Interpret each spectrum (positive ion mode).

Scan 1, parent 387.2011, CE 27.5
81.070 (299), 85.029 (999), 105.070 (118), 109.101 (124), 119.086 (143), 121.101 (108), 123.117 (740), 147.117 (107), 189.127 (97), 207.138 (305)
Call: C19H31O8+; most likely C19H30O8 as [M+H]+. No structure assigned.
Possible structures for C19H30O8 [M+H]+ (probability): 0.16 CC(=O)C=C(O)C1=C(C)CC(OC2OC(CO)C(O)C(O)C2O)CC1(C)C; 0.04 CC(=O)C=CC12OC1(C)CC(OC1OC(CO)C(O)C(O)C1O)CC2(C)C; 0.80 other
Peak formulas, by exact mass: m/z 81.070 C6H9+; m/z 85.029 C4H5O2+; m/z 105.070 C8H9+; m/z 109.101 C8H13+; m/z 119.086 C9H11+; m/z 121.101 C9H13+; m/z 123.117 C9H15+; m/z 147.117 C11H15+; m/z 189.127 C13H17O+ (loss of C6H14O7); m/z 207.138 C13H19O2+ (loss of C6H12O6)

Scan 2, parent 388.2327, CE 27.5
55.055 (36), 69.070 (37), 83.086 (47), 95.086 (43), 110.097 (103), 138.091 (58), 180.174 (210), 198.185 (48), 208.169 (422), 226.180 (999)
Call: Ion formula C19H34NO7+; adduct and structure open.
Peak formulas, by exact mass: m/z 83.086 C6H11+; m/z 95.086 C7H11+; m/z 110.097 C7H12N+; m/z 138.091 C8H12NO+; m/z 180.174 C12H22N+; m/z 198.185 C12H24NO+ (loss of C7H10O6); m/z 208.169 C13H22NO+ (loss of C6H12O6); m/z 226.180 C13H24NO2+ (loss of C6H10O5)

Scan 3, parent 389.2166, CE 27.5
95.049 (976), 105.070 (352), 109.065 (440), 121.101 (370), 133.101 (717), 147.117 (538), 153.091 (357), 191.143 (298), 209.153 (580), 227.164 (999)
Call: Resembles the [M+H]+ spectrum of 2-Cyclohexen-1-one, 3-[3-(beta-D-glucopyranosyloxy)butyl]-2,4,4-trimethyl- (CC(CC=C1C(C)C(=O)CCC1(C)C)OC1OC(CO)C(O)C(O)C1O, m/z 373.2221); the precursor differs by +O. That gives C19H32O8 ([M+H]+). The link is tentative.
Peak formulas, by exact mass: m/z 95.049 C6H7O+; m/z 105.070 C8H9+; m/z 109.065 C7H9O+; m/z 121.101 C9H13+; m/z 133.101 C10H13+; m/z 147.117 C11H15+; m/z 153.091 C9H13O2+; m/z 191.143 C13H19O+ (loss of C6H14O7); m/z 209.153 C13H21O2+ (loss of C6H12O6); m/z 227.164 C13H23O3+ (loss of C6H10O5)

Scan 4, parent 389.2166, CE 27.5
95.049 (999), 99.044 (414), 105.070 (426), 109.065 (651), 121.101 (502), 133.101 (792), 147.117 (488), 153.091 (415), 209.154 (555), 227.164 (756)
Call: C19H33O8+; most likely C19H32O8 as [M+H]+. No structure assigned.
Peak formulas, by exact mass: m/z 95.049 C6H7O+; m/z 99.044 C5H7O2+; m/z 105.070 C8H9+; m/z 109.065 C7H9O+; m/z 121.101 C9H13+; m/z 133.101 C10H13+; m/z 147.117 C11H15+; m/z 153.091 C9H13O2+; m/z 209.154 C13H21O2+ (loss of C6H12O6); m/z 227.164 C13H23O3+ (loss of C6H10O5)

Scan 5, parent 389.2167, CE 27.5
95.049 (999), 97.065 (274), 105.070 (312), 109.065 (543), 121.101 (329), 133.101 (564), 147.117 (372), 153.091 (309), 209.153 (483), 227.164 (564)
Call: C19H33O8+; most likely C19H32O8 as [M+H]+. No structure assigned.
Peak formulas, by exact mass: m/z 95.049 C6H7O+; m/z 97.065 C6H9O+; m/z 105.070 C8H9+; m/z 109.065 C7H9O+; m/z 121.101 C9H13+; m/z 133.101 C10H13+; m/z 147.117 C11H15+; m/z 153.091 C9H13O2+; m/z 209.153 C13H21O2+ (loss of C6H12O6); m/z 227.164 C13H23O3+ (loss of C6H10O5)

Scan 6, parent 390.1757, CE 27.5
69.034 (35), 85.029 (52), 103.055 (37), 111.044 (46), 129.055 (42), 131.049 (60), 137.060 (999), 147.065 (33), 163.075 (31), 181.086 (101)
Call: C17H28NO9+; most likely C17H24O9 as [M+NH4]+. No structure assigned.
Possible structures for C17H24O9 [M+NH4]+ (probability): 0.14 COc1cc(CCC(=O)OCC2OC(OC)C(O)C(O)C2O)ccc1O; 0.07 Citrusin E, COC(=O)CCc1ccc(OC2OC(CO)C(O)C(O)C2O)c(OC)c1; 0.07 COc1cc(CCC(C)O)ccc1OC1OC(C(=O)O)C(O)C(O)C1O; 0.06 COC(=O)CCc1ccc(OC)cc1OC1OC(CO)C(O)C(O)C1O; 0.66 other
Peak formulas, by exact mass: m/z 85.029 C4H5O2+; m/z 111.044 C6H7O2+; m/z 129.055 C6H9O3+; m/z 131.049 C9H7O+; m/z 137.060 C8H9O2+; m/z 181.086 C10H13O3+

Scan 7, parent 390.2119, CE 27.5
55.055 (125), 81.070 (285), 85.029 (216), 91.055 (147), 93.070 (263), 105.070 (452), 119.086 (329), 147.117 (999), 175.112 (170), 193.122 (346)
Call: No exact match. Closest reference: [(2S,3R,4S,5S,6R)-3,4,5-trihydroxy-6-(hydroxymethyl)oxan-2-yl] (2E,6E)-8-hydroxy-2,6-dimethylocta-2,6-dienoate, CC(=CCO)CCC=C(C)C(=O)OC1OC(CO)C(O)C(O)C1O ([M+NH4]+ 364.1966), shifted by +26.0157 (+C2H2). Formula C18H28O8, [M+NH4]+. Likely change: C2H2 more (two carbons and a double bond). The link is tentative.
Peak formulas, by exact mass: m/z 55.055 C4H7+; m/z 81.070 C6H9+; m/z 85.029 C4H5O2+; m/z 91.055 C7H7+; m/z 93.070 C7H9+; m/z 105.070 C8H9+; m/z 119.086 C9H11+; m/z 147.117 C11H15+; m/z 175.112 C12H15O+; m/z 193.122 C12H17O2+ (loss of C6H15NO6)

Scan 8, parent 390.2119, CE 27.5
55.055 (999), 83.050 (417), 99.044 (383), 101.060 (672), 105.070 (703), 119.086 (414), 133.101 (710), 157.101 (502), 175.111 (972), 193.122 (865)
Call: C18H32NO8+; most likely C18H28O8 as [M+NH4]+. No structure assigned.
Peak formulas, by exact mass: m/z 55.055 C4H7+; m/z 83.050 C5H7O+; m/z 99.044 C5H7O2+; m/z 101.060 C5H9O2+; m/z 105.070 C8H9+; m/z 119.086 C9H11+; m/z 133.101 C10H13+; m/z 157.101 C12H13+; m/z 175.111 C12H15O+; m/z 193.122 C12H17O2+ (loss of C6H15NO6)

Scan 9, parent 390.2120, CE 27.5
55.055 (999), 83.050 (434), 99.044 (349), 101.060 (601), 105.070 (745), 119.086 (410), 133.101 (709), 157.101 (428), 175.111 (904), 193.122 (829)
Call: C18H32NO8+; most likely C18H28O8 as [M+NH4]+. No structure assigned.
Peak formulas, by exact mass: m/z 55.055 C4H7+; m/z 83.050 C5H7O+; m/z 99.044 C5H7O2+; m/z 101.060 C5H9O2+; m/z 105.070 C8H9+; m/z 119.086 C9H11+; m/z 133.101 C10H13+; m/z 157.101 C12H13+; m/z 175.111 C12H15O+; m/z 193.122 C12H17O2+ (loss of C6H15NO6)

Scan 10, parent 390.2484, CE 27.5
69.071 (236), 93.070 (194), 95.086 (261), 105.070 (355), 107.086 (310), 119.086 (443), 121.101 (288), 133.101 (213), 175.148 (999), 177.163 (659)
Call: C19H36NO7+; most likely C19H32O7 as [M+NH4]+. No structure assigned.
Peak formulas, by exact mass: m/z 69.071 C5H9+; m/z 93.070 C7H9+; m/z 95.086 C7H11+; m/z 105.070 C8H9+; m/z 107.086 C8H11+; m/z 119.086 C9H11+; m/z 121.101 C9H13+; m/z 133.101 C10H13+; m/z 175.148 C13H19+; m/z 177.163 C13H21+

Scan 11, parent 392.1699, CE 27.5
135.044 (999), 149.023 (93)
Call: Tentative composition C20H26NO7+.
Peak formulas, by exact mass: m/z 135.044 C8H7O2+; m/z 149.023 C8H5O3+

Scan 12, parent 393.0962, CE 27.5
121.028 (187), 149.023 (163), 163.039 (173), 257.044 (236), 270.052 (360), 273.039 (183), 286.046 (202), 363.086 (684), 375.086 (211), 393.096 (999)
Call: Tentative composition C22H17O7+.
Peak formulas, by exact mass: m/z 121.028 C7H5O2+; m/z 149.023 C8H5O3+; m/z 163.039 C9H7O3+; m/z 257.044 C14H9O5+ (loss of C8H8O2); m/z 270.052 C15H10O5+•; m/z 273.039 C14H9O6+ (loss of C8H8O); m/z 286.046 C15H10O6+•; m/z 363.086 C21H15O6+ (loss of CH2O); m/z 375.086 C22H15O6+ (loss of H2O); m/z 393.096 C22H17O7+ precursor

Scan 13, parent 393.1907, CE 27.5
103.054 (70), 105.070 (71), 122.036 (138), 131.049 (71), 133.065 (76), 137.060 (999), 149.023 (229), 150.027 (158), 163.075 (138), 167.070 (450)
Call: C21H29O7+; most likely C21H28O7 as [M+H]+. No structure assigned. Likely class: Dibenzylbutane lignans.
Possible structures for C21H28O7 [M+H]+ (probability): 0.44 COc1cc(CC(CO)C(CO)Cc2cc(OC)c(O)c(OC)c2)ccc1O; 0.56 other
Peak formulas, by exact mass: m/z 103.054 C8H7+; m/z 105.070 C8H9+; m/z 122.036 C7H6O2+•; m/z 131.049 C9H7O+; m/z 133.065 C9H9O+; m/z 137.060 C8H9O2+; m/z 149.023 C8H5O3+; m/z 163.075 C10H11O2+; m/z 167.070 C9H11O3+

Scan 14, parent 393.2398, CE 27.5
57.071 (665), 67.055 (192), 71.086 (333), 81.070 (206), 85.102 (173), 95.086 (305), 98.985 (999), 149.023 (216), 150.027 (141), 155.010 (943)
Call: Ion formula C19H38O6P+; adduct and structure open. Likely class: Glycerophospholipids.
Possible structures for C19H37O6P [M+H]+ (probability): 0.30 CPA(16:0/0:0), CCCCCCCCCCCCCCCC(=O)OCC1COP(=O)(O)O1; 0.70 other
Peak formulas, by exact mass: m/z 57.071 C4H9+; m/z 67.055 C5H7+; m/z 71.086 C5H11+; m/z 81.070 C6H9+; m/z 85.102 C6H13+; m/z 95.086 C7H11+; m/z 98.985 H4O4P+; m/z 149.023 C8H5O3+; m/z 155.010 C3H8O5P+

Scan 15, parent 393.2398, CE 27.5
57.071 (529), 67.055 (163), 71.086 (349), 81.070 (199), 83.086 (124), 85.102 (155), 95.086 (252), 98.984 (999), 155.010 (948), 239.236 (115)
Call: Ion formula C19H38O6P+; adduct and structure open. Likely class: Glycerophospholipids.
Possible structures for C19H37O6P [M+H]+ (probability): 0.30 CPA(16:0/0:0), CCCCCCCCCCCCCCCC(=O)OCC1COP(=O)(O)O1; 0.70 other
Peak formulas, by exact mass: m/z 57.071 C4H9+; m/z 67.055 C5H7+; m/z 71.086 C5H11+; m/z 81.070 C6H9+; m/z 83.086 C6H11+; m/z 85.102 C6H13+; m/z 95.086 C7H11+; m/z 98.984 H4O4P+; m/z 155.010 C3H8O5P+; m/z 239.236 C16H31O+ (loss of C3H7O5P)

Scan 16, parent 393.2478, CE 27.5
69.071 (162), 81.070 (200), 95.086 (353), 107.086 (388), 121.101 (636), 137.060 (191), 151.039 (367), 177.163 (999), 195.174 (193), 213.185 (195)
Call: C19H37O8+; most likely C19H36O8 as [M+H]+. No structure assigned. Likely class: Prenol lipids.
Peak formulas, by exact mass: m/z 69.071 C5H9+; m/z 81.070 C6H9+; m/z 95.086 C7H11+; m/z 107.086 C8H11+; m/z 121.101 C9H13+; m/z 137.060 C8H9O2+; m/z 151.039 C8H7O3+; m/z 177.163 C13H21+; m/z 195.174 C13H23O+ (loss of C6H14O7); m/z 213.185 C13H25O2+ (loss of C6H12O6)

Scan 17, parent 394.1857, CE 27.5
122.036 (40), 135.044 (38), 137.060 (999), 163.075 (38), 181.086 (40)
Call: Ion formula C20H28NO7+; adduct and structure open.
Peak formulas, by exact mass: m/z 137.060 C8H9O2+; m/z 181.086 C10H13O3+

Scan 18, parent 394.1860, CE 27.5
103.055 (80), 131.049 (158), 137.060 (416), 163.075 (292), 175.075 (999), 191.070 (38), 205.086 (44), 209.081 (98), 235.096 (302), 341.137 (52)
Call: C20H28NO7+; most likely C20H24O7 as [M+NH4]+. No structure assigned.
Peak formulas, by exact mass: m/z 103.055 C8H7+; m/z 131.049 C9H7O+; m/z 137.060 C8H9O2+; m/z 163.075 C10H11O2+; m/z 175.075 C11H11O2+; m/z 205.086 C12H13O3+ (loss of C8H15NO4); m/z 209.081 C11H13O4+ (loss of C9H15NO3); m/z 235.096 C13H15O4+ (loss of C7H13NO3)

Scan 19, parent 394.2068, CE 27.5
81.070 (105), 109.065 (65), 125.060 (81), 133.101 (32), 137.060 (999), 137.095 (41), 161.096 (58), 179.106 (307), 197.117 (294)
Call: C17H32NO9+; most likely C17H28O9 as [M+NH4]+. No structure assigned.
Peak formulas, by exact mass: m/z 81.070 C6H9+; m/z 109.065 C7H9O+; m/z 125.060 C7H9O2+; m/z 137.060 C8H9O2+; m/z 137.095 C9H13O+; m/z 161.096 C11H13O+; m/z 179.106 C11H15O2+; m/z 197.117 C11H17O3+ (loss of C6H15NO6)

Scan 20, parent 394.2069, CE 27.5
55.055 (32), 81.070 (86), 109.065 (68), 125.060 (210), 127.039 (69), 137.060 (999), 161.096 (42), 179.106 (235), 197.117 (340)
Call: C17H32NO9+; most likely C17H28O9 as [M+NH4]+. No structure assigned.
Peak formulas, by exact mass: m/z 81.070 C6H9+; m/z 109.065 C7H9O+; m/z 125.060 C7H9O2+; m/z 127.039 C6H7O3+; m/z 137.060 C8H9O2+; m/z 161.096 C11H13O+; m/z 179.106 C11H15O2+; m/z 197.117 C11H17O3+ (loss of C6H15NO6)

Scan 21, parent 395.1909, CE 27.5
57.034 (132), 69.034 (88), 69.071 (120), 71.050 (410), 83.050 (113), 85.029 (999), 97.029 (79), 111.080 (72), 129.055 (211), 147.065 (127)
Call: C17H31O10+; most likely C17H30O10 as [M+H]+. No structure assigned.
Possible structures for C17H30O10 [M+H]+ (probability): 0.09 C=CC(C)(C)OC1OC(COC2OC(C)C(O)C(O)C2O)C(O)C(O)C1O; 0.07 C=C(C)CCOC1OC(COC2OC(C)C(O)C(O)C2O)C(O)C(O)C1O (in silico); 0.05 C=C(C)CCOC1OC(CO)C(O)C(O)C1OC1OC(C)C(O)C(O)C1O (in silico); 0.05 C=C(C)CCOC1OC(CO)C(OC2OC(C)C(O)C(O)C2O)C(O)C1O; 0.74 other
Peak formulas, by exact mass: m/z 57.034 C3H5O+; m/z 69.034 C4H5O+; m/z 69.071 C5H9+; m/z 71.050 C4H7O+; m/z 83.050 C5H7O+; m/z 85.029 C4H5O2+; m/z 97.029 C5H5O2+; m/z 111.080 C7H11O+; m/z 129.055 C6H9O3+; m/z 147.065 C6H11O4+

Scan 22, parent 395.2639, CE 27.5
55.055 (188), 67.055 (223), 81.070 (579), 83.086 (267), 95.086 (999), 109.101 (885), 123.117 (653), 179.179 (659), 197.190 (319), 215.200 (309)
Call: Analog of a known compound (CC(O)CCC1C(COC2OC(CO)C(O)C(O)C2O)CC(O)CC1(C)C); mass difference +2.0157, +H2. Formula C19H38O8, [M+H]+. Treat the relationship as a lead only.
Peak formulas, by exact mass: m/z 81.070 C6H9+; m/z 83.086 C6H11+; m/z 95.086 C7H11+; m/z 109.101 C8H13+; m/z 123.117 C9H15+; m/z 179.179 C13H23+; m/z 197.190 C13H25O+ (loss of C6H14O7); m/z 215.200 C13H27O2+ (loss of C6H12O6)

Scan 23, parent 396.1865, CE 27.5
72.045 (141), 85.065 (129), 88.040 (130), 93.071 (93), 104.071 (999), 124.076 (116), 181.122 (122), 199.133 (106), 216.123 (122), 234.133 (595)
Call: C16H30NO10+; most likely C16H29NO10 as [M+H]+. No structure assigned.
Peak formulas, by exact mass: m/z 72.045 C3H6NO+; m/z 85.065 C5H9O+; m/z 88.040 C3H6NO2+; m/z 93.071 C7H9+; m/z 104.071 C4H10NO2+; m/z 124.076 C7H10NO+; m/z 181.122 C11H17O2+; m/z 199.133 C11H19O3+ (loss of C5H11NO7); m/z 216.123 C10H18NO4+ (loss of C6H12O6); m/z 234.133 C10H20NO5+ (loss of C6H10O5)

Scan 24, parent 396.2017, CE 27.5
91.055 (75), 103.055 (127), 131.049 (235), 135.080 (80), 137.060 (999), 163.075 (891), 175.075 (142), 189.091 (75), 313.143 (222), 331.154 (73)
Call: C20H30NO7+; most likely C20H26O7 as [M+NH4]+. No structure assigned.
Possible structures for C20H26O7 [M+NH4]+ (probability): 0.40 4,7,9,9'-Tetrahydroxy-3,3'-dimethoxy-8-O-4'-neolignan, COc1cc(C(O)C(CO)Oc2ccc(CCCO)cc2OC)ccc1O; 0.19 7-hydroxysecoisolariciresinol, COc1cc(CC(CO)C(CO)C(O)c2ccc(O)c(OC)c2)ccc1O; 0.04 Carinol, COc1cc(CC(CO)C(O)(CO)Cc2ccc(O)c(OC)c2)ccc1O; 0.37 other
Peak formulas, by exact mass: m/z 91.055 C7H7+; m/z 103.055 C8H7+; m/z 131.049 C9H7O+; m/z 135.080 C9H11O+; m/z 137.060 C8H9O2+; m/z 163.075 C10H11O2+; m/z 175.075 C11H11O2+; m/z 189.091 C12H13O2+; m/z 313.143 C19H21O4+ (loss of CH9NO3); m/z 331.154 C19H23O5+ (loss of CH7NO2)

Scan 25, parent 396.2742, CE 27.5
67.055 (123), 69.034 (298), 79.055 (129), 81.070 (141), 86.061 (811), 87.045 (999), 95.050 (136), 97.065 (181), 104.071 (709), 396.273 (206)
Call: Ion formula C22H38NO5+; adduct and structure open.
Peak formulas, by exact mass: m/z 67.055 C5H7+; m/z 69.034 C4H5O+; m/z 79.055 C6H7+; m/z 81.070 C6H9+; m/z 86.061 C4H8NO+; m/z 87.045 C4H7O2+; m/z 95.050 C6H7O+; m/z 97.065 C6H9O+; m/z 104.071 C4H10NO2+; m/z 396.273 C22H38NO5+ precursor

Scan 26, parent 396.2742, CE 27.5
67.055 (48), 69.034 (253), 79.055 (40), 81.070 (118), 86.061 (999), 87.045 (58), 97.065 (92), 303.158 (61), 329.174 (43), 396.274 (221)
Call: Ion formula C22H38NO5+; adduct and structure open.
Peak formulas, by exact mass: m/z 67.055 C5H7+; m/z 69.034 C4H5O+; m/z 79.055 C6H7+; m/z 81.070 C6H9+; m/z 86.061 C4H8NO+; m/z 87.045 C4H7O2+; m/z 97.065 C6H9O+; m/z 396.274 C22H38NO5+ precursor

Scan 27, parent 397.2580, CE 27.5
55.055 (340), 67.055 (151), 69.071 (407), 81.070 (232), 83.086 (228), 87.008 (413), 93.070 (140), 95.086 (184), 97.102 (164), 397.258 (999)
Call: Ion formula C22H37O6+; adduct and structure open.
Peak formulas, by exact mass: m/z 55.055 C4H7+; m/z 67.055 C5H7+; m/z 69.071 C5H9+; m/z 81.070 C6H9+; m/z 83.086 C6H11+; m/z 87.008 C3H3O3+; m/z 93.070 C7H9+; m/z 95.086 C7H11+; m/z 97.102 C7H13+; m/z 397.258 C22H37O6+ precursor

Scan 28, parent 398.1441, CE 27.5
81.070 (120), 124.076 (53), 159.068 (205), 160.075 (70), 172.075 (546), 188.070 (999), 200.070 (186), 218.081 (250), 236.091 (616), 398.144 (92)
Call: C18H24NO9+; most likely C18H23NO9 as [M+H]+. No structure assigned.
Peak formulas, by exact mass: m/z 81.070 C6H9+; m/z 124.076 C7H10NO+; m/z 159.068 C10H9NO+•; m/z 160.075 C10H10NO+; m/z 172.075 C11H10NO+; m/z 188.070 C11H10NO2+; m/z 200.070 C12H10NO2+ (loss of C6H14O7); m/z 218.081 C12H12NO3+ (loss of C6H12O6); m/z 236.091 C12H14NO4+ (loss of C6H10O5); m/z 398.144 C18H24NO9+ precursor

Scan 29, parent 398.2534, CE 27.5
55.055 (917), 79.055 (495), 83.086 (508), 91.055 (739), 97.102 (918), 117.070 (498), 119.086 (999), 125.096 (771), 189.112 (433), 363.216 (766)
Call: Ion formula C21H36NO6+; adduct and structure open.
Peak formulas, by exact mass: m/z 55.055 C4H7+; m/z 79.055 C6H7+; m/z 83.086 C6H11+; m/z 91.055 C7H7+; m/z 97.102 C7H13+; m/z 117.070 C9H9+; m/z 119.086 C9H11+; m/z 125.096 C8H13O+; m/z 189.112 C9H17O4+; m/z 363.216 C21H31O5+ (loss of H2O + NH3)

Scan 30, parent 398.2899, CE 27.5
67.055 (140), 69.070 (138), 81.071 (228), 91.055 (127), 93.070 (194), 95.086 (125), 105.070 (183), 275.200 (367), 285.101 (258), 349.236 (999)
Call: C22H40NO5+; most likely C22H36O5 as [M+NH4]+. No structure assigned.
Peak formulas, by exact mass: m/z 67.055 C5H7+; m/z 69.070 C5H9+; m/z 81.071 C6H9+; m/z 91.055 C7H7+; m/z 93.070 C7H9+; m/z 95.086 C7H11+; m/z 105.070 C8H9+; m/z 349.236 C21H33O4+ (loss of CH7NO)

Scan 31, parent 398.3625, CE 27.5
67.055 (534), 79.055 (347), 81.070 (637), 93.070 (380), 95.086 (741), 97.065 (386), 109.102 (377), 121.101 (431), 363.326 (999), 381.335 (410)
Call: Tentative composition C24H48NO3+.
Peak formulas, by exact mass: m/z 67.055 C5H7+; m/z 79.055 C6H7+; m/z 81.070 C6H9+; m/z 93.070 C7H9+; m/z 95.086 C7H11+; m/z 97.065 C6H9O+; m/z 109.102 C8H13+; m/z 121.101 C9H13+; m/z 363.326 C24H43O2+ (loss of H2O + NH3)

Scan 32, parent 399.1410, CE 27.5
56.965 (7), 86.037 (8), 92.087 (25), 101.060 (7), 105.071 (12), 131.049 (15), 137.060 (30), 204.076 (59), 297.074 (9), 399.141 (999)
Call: C20H24NaO7+; most likely C20H24O7 as [M+Na]+. No structure assigned.
Possible structures for C20H24O7 [M+Na]+ (probability): 0.19 COc1cc(C(=O)C(CO)Oc2ccc(CCCO)cc2OC)ccc1O (in silico); 0.81 other
Peak formulas, by exact mass: m/z 101.060 C5H9O2+; m/z 105.071 C8H9+; m/z 131.049 C9H7O+; m/z 137.060 C8H9O2+; m/z 204.076 C10H13NaO3+•; m/z 297.074 C15H14NaO5+ (loss of C5H10O2); m/z 399.141 C20H24NaO7+ precursor

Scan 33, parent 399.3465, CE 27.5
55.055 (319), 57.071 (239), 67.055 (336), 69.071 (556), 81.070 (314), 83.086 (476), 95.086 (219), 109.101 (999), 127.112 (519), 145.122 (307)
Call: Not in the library, but it fragments like MG 18:1 offset by +42.0470 = +C3H6. That gives C24H46O4 ([M+H]+). The scaffold is a hypothesis.
Peak formulas, by exact mass: m/z 55.055 C4H7+; m/z 57.071 C4H9+; m/z 67.055 C5H7+; m/z 69.071 C5H9+; m/z 81.070 C6H9+; m/z 83.086 C6H11+; m/z 95.086 C7H11+; m/z 109.101 C8H13+; m/z 127.112 C8H15O+

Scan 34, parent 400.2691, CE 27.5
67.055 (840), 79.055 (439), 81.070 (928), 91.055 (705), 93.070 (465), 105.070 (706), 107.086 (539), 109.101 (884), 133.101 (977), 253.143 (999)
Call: C21H38NO6+; most likely C21H34O6 as [M+NH4]+. No structure assigned.
Peak formulas, by exact mass: m/z 67.055 C5H7+; m/z 79.055 C6H7+; m/z 81.070 C6H9+; m/z 91.055 C7H7+; m/z 93.070 C7H9+; m/z 105.070 C8H9+; m/z 107.086 C8H11+; m/z 109.101 C8H13+; m/z 133.101 C10H13+; m/z 253.143 C14H21O4+ (loss of C7H17NO2)

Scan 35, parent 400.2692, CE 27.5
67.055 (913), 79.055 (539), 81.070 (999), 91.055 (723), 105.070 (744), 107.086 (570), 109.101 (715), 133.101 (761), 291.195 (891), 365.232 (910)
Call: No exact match. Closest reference: Limaprost, CCCCC(C)CC(O)C=CC1C(O)CC(=O)C1CCCCC=CC(=O)O ([M+NH4]+ 398.2901), shifted by +1.9793 (+O -CH2). Formula C21H34O6, [M+NH4]+. The scaffold is a hypothesis.
Peak formulas, by exact mass: m/z 67.055 C5H7+; m/z 79.055 C6H7+; m/z 81.070 C6H9+; m/z 91.055 C7H7+; m/z 105.070 C8H9+; m/z 107.086 C8H11+; m/z 109.101 C8H13+; m/z 133.101 C10H13+

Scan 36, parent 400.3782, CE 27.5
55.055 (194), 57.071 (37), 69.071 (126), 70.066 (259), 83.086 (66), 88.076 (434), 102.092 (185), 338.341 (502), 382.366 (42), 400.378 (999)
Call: C24H50NO3+; most likely C24H49NO3 as [M+H]+. No structure assigned.
Possible structures (probability): 0.34 CCCCCCCCC=CCCCCCCCCN(CCO)CCOCCO as [M+H]+; 0.04 tris(2-hydroxyethyl)-[(Z)-octadec-9-enyl]azanium, CCCCCCCCC=CCCCCCCCC[N+](CCO)(CCO)CCO as [M]+; 0.62 other
Peak formulas, by exact mass: m/z 55.055 C4H7+; m/z 57.071 C4H9+; m/z 69.071 C5H9+; m/z 70.066 C4H8N+; m/z 83.086 C6H11+; m/z 88.076 C4H10NO+; m/z 102.092 C5H12NO+; m/z 338.341 C22H44NO+ (loss of C2H6O2); m/z 400.378 C24H50NO3+ precursor

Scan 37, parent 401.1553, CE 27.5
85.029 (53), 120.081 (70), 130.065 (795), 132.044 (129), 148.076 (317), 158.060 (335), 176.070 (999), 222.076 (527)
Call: C17H25N2O9+; most likely C17H21NO9 as [M+NH4]+. No structure assigned.
Peak formulas, by exact mass: m/z 85.029 C4H5O2+; m/z 120.081 C8H10N+; m/z 130.065 C9H8N+; m/z 132.044 C8H6NO+; m/z 148.076 C9H10NO+; m/z 158.060 C10H8NO+; m/z 176.070 C10H10NO2+; m/z 222.076 C11H12NO4+ (loss of C6H13NO5)

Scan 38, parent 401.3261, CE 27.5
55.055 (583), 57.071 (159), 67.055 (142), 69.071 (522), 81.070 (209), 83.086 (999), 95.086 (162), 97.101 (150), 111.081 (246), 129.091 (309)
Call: Ion formula C23H45O5+; adduct and structure open.
Peak formulas, by exact mass: m/z 55.055 C4H7+; m/z 57.071 C4H9+; m/z 67.055 C5H7+; m/z 69.071 C5H9+; m/z 81.070 C6H9+; m/z 83.086 C6H11+; m/z 95.086 C7H11+; m/z 97.101 C7H13+; m/z 111.081 C7H11O+; m/z 129.091 C7H13O2+

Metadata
Study organism: Cycas revoluta
Instrument: Q Exactive
Study: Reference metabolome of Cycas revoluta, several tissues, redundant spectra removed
